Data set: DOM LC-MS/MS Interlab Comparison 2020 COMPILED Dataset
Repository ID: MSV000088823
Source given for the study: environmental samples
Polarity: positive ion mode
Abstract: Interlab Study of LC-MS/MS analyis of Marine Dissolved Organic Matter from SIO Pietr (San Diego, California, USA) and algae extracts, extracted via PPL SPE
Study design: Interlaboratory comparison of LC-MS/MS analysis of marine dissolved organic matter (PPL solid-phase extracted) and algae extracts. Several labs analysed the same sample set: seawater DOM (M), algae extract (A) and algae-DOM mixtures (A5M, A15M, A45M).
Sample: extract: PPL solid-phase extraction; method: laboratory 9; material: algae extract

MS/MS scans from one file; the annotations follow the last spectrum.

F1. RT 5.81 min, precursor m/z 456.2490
<20%: 87.0445 [C4H7O2+], 272.1642 [C17H22NO2+], 317.1488, 334.1797, 366.2064 [C23H28NO3+], 376.1900, 393.2181 [C24H29N2O3+], 404.1852, 411.2275 [C24H31N2O4+], 421.2112, 422.1958
>20%: 257.1281 [C15H17N2O2+], 285.1230 [C16H17N2O3+], 303.1335 [C16H19N2O4+], 394.2009 [C24H28NO4+], 439.2224 [C25H31N2O5+], 456.2488 [C25H34N3O5+ precursor]
F2. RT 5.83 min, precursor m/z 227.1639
<20%: 71.0498 [C4H7O+], 83.0497, 85.0653 [C5H9O+], 93.0704 [C7H9+], 107.0859 [C8H11+], 121.1014 [C9H13+], 133.1012 [C10H13+], 135.0805, 147.1168, 151.1117 [C10H15O+], 173.1324 [C13H17+], 191.1430 [C13H19O+], 209.1536 [C13H21O2+]
>20%: 109.1015 [C8H13+], 127.1119 [C8H15O+], 149.1324 [C11H17+]
F3. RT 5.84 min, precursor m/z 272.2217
<20%: 55.9352, 58.0658 [C3H8N+], 60.0452 [C2H6NO+], 67.0548 [C5H7+], 83.0295, 83.0496 [C5H7O+], 95.0859 [C7H11+], 100.0364, 100.1125 [C6H14N+], 107.0854 [C8H11+], 115.1232, 121.1014 [C9H13+], 133.1012 [C10H13+], 142.1221 [C8H16NO+], 172.1333 [C9H18NO2+], 205.0150, 226.0287, 226.1798 [C13H24NO2+], 237.1484, 249.0424, 254.0562
>20%: 81.0704 [C6H9+], 100.0761 [C5H10NO+], 109.1015 [C8H13+], 127.1117 [C8H15O+], 191.1427 [C13H19O+], 209.1534 [C13H21O2+], 272.2223 [C15H30NO3+ precursor]

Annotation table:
F1 (456.2490): Composition C25H34N3O5+; not identified further.
F2 (227.1639): Likely formula C13H22O3 ([M+H]+, ion C13H23O3+).
F3 (272.2217): Composition C15H30NO3+; not identified further.
